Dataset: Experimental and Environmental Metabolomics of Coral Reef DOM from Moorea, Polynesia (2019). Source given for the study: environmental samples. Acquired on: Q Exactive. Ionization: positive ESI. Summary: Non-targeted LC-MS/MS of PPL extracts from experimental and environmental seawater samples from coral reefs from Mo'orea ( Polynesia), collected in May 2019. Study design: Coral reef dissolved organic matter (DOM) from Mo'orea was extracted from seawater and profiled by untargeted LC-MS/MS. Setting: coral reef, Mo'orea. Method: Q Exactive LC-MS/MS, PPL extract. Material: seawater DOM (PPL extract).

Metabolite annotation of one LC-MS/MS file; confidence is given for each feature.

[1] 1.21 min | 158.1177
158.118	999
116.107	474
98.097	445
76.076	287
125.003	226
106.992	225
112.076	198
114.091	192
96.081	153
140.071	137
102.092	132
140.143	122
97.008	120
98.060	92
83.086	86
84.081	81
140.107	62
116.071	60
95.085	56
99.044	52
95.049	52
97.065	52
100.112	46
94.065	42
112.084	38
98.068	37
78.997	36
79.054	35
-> Composition C8H16NO2+; not identified further. (p = 1.00).
Peak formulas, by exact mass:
  158.118: C8H16NO2+ precursor
  140.107: C8H14NO+
  116.107: C6H14NO+
  116.071: C5H10NO2+
  114.091: C6H12NO+
  112.076: C6H10NO+
  102.092: C5H12NO+
  100.112: C6H14N+
  99.044: C5H7O2+
  98.097: C6H12N+
  98.060: C5H8NO+
  97.065: C6H9O+
  96.081: C6H10N+
  95.085: C7H11+
  95.049: C6H7O+
  94.065: C6H8N+
  84.081: C5H10N+
  83.086: C6H11+
  79.054: C6H7+
  76.076: C3H10NO+

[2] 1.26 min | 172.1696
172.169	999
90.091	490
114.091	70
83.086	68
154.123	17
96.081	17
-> Composition C10H22NO+; not identified further. (p = 1.00).
Peak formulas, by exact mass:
  172.169: C10H22NO+ precursor
  114.091: C6H12NO+
  90.091: C4H12NO+
  83.086: C6H11+

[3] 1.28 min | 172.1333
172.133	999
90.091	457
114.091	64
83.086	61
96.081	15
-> Composition C9H18NO2+; not identified further. (p = 1.00).
Peak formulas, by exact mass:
  172.133: C9H18NO2+ precursor
  114.091: C6H12NO+
  90.091: C4H12NO+
  83.086: C6H11+

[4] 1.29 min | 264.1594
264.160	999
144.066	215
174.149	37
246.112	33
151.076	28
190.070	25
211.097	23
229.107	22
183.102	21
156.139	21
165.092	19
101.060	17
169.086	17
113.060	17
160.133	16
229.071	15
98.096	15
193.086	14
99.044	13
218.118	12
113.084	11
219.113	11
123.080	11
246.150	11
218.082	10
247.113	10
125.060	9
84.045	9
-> Ion formula probably C15H22NO3+. (p = 0.80).
Peak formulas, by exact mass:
  264.160: C15H22NO3+ precursor
  218.118: C13H16NO2+
  193.086: C11H13O3+
  183.102: C10H15O3+
  169.086: C9H13O3+
  165.092: C10H13O2+
  160.133: C8H18NO2+
  156.139: C9H18NO+
  151.076: C9H11O2+
  144.066: C6H10NO3+
  125.060: C7H9O2+
  113.060: C6H9O2+
  101.060: C5H9O2+
  99.044: C5H7O2+
  98.096: C6H12N+
  84.045: C4H6NO+

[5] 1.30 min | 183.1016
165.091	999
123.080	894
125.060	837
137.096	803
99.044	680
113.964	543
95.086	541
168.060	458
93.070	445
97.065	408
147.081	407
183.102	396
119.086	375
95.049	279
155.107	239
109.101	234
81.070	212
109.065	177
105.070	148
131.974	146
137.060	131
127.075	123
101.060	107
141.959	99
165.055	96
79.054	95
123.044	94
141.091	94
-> Composition C10H15O3+; not identified further. (p = 1.00).
Peak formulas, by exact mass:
  183.102: C10H15O3+ precursor
  165.091: C10H13O2+
  155.107: C9H15O2+
  147.081: C10H11O+
  141.091: C8H13O2+
  137.096: C9H13O+
  137.060: C8H9O2+
  127.075: C7H11O2+
  125.060: C7H9O2+
  123.044: C7H7O2+
  119.086: C9H11+
  109.101: C8H13+
  109.065: C7H9O+
  105.070: C8H9+
  101.060: C5H9O2+
  99.044: C5H7O2+
  97.065: C6H9O+
  95.086: C7H11+
  95.049: C6H7O+
  93.070: C7H9+
  81.070: C6H9+
  79.054: C6H7+

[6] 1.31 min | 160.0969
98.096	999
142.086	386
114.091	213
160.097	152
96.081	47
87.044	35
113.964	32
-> Likely formula C7H13NO3 ([M+H]+, ion C7H14NO3+). (p = 0.92).
Peak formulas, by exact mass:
  160.097: C7H14NO3+ precursor
  142.086: C7H12NO2+
  114.091: C6H12NO+
  98.096: C6H12N+
  96.081: C6H10N+
Candidates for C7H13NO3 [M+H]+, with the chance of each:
  7-amino-3-oxoheptanoic acid, NCCCCC(=O)CC(=O)O 0.10
  something else 0.90

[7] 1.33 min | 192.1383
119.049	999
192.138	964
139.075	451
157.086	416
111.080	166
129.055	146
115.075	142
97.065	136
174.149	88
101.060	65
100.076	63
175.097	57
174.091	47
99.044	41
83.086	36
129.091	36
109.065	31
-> Composition C12H18NO+; not identified further. Likely class: Benzene and substituted derivatives. (p = 1.00).
Peak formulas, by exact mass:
  192.138: C12H18NO+ precursor
  119.049: C8H7O+
  111.080: C7H11O+
  100.076: C5H10NO+
  97.065: C6H9O+

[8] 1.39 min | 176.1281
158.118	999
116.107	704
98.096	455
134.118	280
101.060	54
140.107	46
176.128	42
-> Likely formula C8H17NO3 ([M+H]+, ion C8H18NO3+). (p = 0.99).
Peak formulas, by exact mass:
  176.128: C8H18NO3+ precursor
  158.118: C8H16NO2+
  140.107: C8H14NO+
  134.118: C6H16NO2+
  116.107: C6H14NO+
  101.060: C5H9O2+
  98.096: C6H12N+
Candidates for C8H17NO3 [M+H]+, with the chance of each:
  N,N-bis(2-hydroxypropyl)acetamide, CC(=O)N(CC(C)O)CC(C)O 0.12
  something else 0.88

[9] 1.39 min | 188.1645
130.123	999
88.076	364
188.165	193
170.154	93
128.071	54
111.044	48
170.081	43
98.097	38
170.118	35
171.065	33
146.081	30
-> Likely formula C10H21NO2 ([M+H]+, ion C10H22NO2+). (p = 0.97).
Peak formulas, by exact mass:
  188.165: C10H22NO2+ precursor
  170.154: C10H20NO+
  130.123: C7H16NO+
  88.076: C4H10NO+

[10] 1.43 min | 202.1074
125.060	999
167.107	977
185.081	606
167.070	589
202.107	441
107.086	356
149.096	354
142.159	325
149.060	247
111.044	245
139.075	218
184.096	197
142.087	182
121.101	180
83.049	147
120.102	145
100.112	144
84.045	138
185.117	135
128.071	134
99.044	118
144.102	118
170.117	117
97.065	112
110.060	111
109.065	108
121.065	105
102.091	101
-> Composition C9H16NO4+; not identified further. (p = 1.00).
Peak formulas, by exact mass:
  202.107: C9H16NO4+ precursor
  185.081: C9H13O4+
  167.070: C9H11O3+
  149.060: C9H9O2+
  139.075: C8H11O2+
  125.060: C7H9O2+
  121.065: C8H9O+
  111.044: C6H7O2+
  109.065: C7H9O+
  107.086: C8H11+
  99.044: C5H7O2+
  97.065: C6H9O+
  83.049: C5H7O+

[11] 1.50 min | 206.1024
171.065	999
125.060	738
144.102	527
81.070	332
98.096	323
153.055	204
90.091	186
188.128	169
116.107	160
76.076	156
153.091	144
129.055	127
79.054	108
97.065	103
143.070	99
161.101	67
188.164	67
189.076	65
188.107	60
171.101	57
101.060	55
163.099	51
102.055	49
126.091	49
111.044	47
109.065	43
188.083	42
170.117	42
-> Composition C8H16NO5+; not identified further. (p = 1.00).
Peak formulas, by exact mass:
  189.076: C8H13O5+
  171.065: C8H11O4+
  153.055: C8H9O3+
  143.070: C7H11O3+
  129.055: C6H9O3+
  125.060: C7H9O2+
  111.044: C6H7O2+
  109.065: C7H9O+
  101.060: C5H9O2+
  97.065: C6H9O+
  81.070: C6H9+
  79.054: C6H7+

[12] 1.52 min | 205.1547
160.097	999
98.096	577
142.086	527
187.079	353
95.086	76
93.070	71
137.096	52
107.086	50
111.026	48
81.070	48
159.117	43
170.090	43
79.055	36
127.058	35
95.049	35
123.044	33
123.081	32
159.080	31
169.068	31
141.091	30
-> Composition C9H21N2O3+; not identified further. (p = 1.00).
Peak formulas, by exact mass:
  160.097: C7H14NO3+
  142.086: C7H12NO2+
  107.086: C8H11+
  98.096: C6H12N+
  95.086: C7H11+
  93.070: C7H9+
  81.070: C6H9+

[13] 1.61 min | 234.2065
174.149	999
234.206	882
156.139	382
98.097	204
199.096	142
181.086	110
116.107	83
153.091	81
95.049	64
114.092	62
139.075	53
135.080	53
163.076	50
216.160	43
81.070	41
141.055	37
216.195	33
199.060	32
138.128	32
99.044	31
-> Likely formula C12H27NO3 ([M+H]+, ion C12H28NO3+). Likely class: Organooxygen compounds. (p = 0.96).
Peak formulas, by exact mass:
  234.206: C12H28NO3+ precursor
  174.149: C9H20NO2+
  156.139: C9H18NO+
  116.107: C6H14NO+
  114.092: C6H12NO+
  98.097: C6H12N+
  95.049: C6H7O+
  81.070: C6H9+

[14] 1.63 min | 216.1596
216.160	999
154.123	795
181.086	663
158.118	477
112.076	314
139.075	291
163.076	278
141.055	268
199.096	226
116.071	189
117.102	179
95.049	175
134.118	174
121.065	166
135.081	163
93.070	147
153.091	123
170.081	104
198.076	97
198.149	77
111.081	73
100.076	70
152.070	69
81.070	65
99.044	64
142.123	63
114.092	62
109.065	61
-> Composition C11H22NO3+; not identified further. (p = 0.99).
Peak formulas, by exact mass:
  216.160: C11H22NO3+ precursor
  198.149: C11H20NO2+
  158.118: C8H16NO2+
  154.123: C9H16NO+
  153.091: C9H13O2+
  142.123: C8H16NO+
  139.075: C8H11O2+
  134.118: C6H16NO2+
  121.065: C8H9O+
  116.071: C5H10NO2+
  114.092: C6H12NO+
  112.076: C6H10NO+
  111.081: C7H11O+
  109.065: C7H9O+
  100.076: C5H10NO+
  99.044: C5H7O2+
  95.049: C6H7O+
  93.070: C7H9+
  81.070: C6H9+

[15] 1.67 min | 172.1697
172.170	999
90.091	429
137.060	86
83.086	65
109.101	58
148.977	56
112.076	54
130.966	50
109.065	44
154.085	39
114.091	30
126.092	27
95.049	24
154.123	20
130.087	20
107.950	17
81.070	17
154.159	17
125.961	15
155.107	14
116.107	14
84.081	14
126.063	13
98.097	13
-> Likely formula C10H21NO ([M+H]+, ion C10H22NO+). (p = 0.98).
Peak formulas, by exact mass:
  172.170: C10H22NO+ precursor
  114.091: C6H12NO+
  109.101: C8H13+
  90.091: C4H12NO+
  83.086: C6H11+

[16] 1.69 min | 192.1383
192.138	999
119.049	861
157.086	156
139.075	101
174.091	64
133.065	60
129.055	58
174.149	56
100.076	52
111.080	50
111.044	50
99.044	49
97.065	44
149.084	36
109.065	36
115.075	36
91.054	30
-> Composition C12H18NO+; not identified further. Likely class: Benzene and substituted derivatives. (p = 1.00).
Peak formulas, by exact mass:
  192.138: C12H18NO+ precursor
  133.065: C9H9O+
  119.049: C8H7O+
  111.080: C7H11O+
  109.065: C7H9O+
  100.076: C5H10NO+
  97.065: C6H9O+

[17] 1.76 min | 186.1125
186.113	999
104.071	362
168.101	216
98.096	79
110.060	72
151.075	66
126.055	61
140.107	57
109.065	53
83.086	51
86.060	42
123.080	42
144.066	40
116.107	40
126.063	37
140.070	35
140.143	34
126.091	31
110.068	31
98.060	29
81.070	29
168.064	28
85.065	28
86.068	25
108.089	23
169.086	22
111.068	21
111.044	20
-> Composition C9H16NO3+; not identified further. (p = 1.00).
Peak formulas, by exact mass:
  186.113: C9H16NO3+ precursor
  169.086: C9H13O3+
  168.101: C9H14NO2+
  151.075: C9H11O2+
  144.066: C6H10NO3+
  140.107: C8H14NO+
  140.070: C7H10NO2+
  126.091: C7H12NO+
  126.055: C6H8NO2+
  116.107: C6H14NO+
  111.044: C6H7O2+
  110.060: C6H8NO+
  109.065: C7H9O+
  104.071: C4H10NO2+
  98.096: C6H12N+
  98.060: C5H8NO+
  86.060: C4H8NO+
  85.065: C5H9O+
  83.086: C6H11+
  81.070: C6H9+

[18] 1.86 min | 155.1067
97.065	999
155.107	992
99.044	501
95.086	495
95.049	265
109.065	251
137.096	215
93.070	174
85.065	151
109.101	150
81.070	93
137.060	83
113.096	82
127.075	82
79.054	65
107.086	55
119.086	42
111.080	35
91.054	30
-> Composition C9H15O2+; not identified further. (p = 1.00).
Peak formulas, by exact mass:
  155.107: C9H15O2+ precursor
  137.096: C9H13O+
  127.075: C7H11O2+
  119.086: C9H11+
  113.096: C7H13O+
  109.101: C8H13+
  109.065: C7H9O+
  107.086: C8H11+
  99.044: C5H7O2+
  97.065: C6H9O+
  95.086: C7H11+
  95.049: C6H7O+
  93.070: C7H9+
  85.065: C5H9O+
  81.070: C6H9+
  79.054: C6H7+

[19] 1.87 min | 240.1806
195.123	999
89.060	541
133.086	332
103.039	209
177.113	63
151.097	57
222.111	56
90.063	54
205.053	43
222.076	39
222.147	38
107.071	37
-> Likely formula C10H22O5 ([M+NH4]+, ion C10H26NO5+). Likely class: Organooxygen compounds. (p = 0.92).
Peak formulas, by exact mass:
  195.123: C8H19O5+
  177.113: C8H17O4+
  151.097: C6H15O4+
  103.039: C4H7O3+
  89.060: C4H9O2+
Candidates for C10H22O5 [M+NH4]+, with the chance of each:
  3,6,9,12-Tetraoxatetradecan-1-ol, CCOCCOCCOCCOCCO 0.43
  something else 0.57

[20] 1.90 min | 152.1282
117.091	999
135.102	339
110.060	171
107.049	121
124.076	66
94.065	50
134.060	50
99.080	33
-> Likely formula C6H14O3 ([M+NH4]+, ion C6H18NO3+). (p = 0.99).
Peak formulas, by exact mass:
  135.102: C6H15O3+
  117.091: C6H13O2+
Candidates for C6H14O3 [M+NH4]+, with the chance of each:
  Trimethylolpropane, CCC(CO)(CO)CO 0.25
  1,1'-oxydi-2-propanol, CC(O)COCC(C)O 0.13
  3-(3-hydroxypropoxy)propan-1-ol, OCCCOCCCO 0.03
  something else 0.59

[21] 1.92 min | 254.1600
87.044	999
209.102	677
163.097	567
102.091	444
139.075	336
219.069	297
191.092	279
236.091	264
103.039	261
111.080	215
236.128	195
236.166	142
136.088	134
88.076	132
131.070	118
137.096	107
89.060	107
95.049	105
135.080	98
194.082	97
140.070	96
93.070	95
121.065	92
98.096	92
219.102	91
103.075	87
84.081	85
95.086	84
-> Composition C10H24NO6+; not identified further. (p = 0.98).
Peak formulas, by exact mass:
  209.102: C8H17O6+
  191.092: C8H15O5+
  163.097: C7H15O4+
  139.075: C8H11O2+
  137.096: C9H13O+
  136.088: C9H12O+•
  131.070: C6H11O3+
  121.065: C8H9O+
  111.080: C7H11O+
  103.075: C5H11O2+
  103.039: C4H7O3+
  95.086: C7H11+
  95.049: C6H7O+
  93.070: C7H9+
  89.060: C4H9O2+
  87.044: C4H7O2+

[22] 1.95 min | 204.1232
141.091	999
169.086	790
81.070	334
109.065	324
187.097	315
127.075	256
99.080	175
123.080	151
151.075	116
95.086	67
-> Level 3: related to the [M+NH4]+ ion of gamma-Octanolactone, CCCCC1CCC(=O)O1, with +CO2 (+43.9898 Da). 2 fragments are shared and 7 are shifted. That gives C9H14O4 ([M+NH4]+). Suggests a carboxyl group added. Treat the relationship as a lead only.
Peak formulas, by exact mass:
  187.097: C9H15O4+
  169.086: C9H13O3+
  151.075: C9H11O2+
  141.091: C8H13O2+
  127.075: C7H11O2+
  81.070: C6H9+
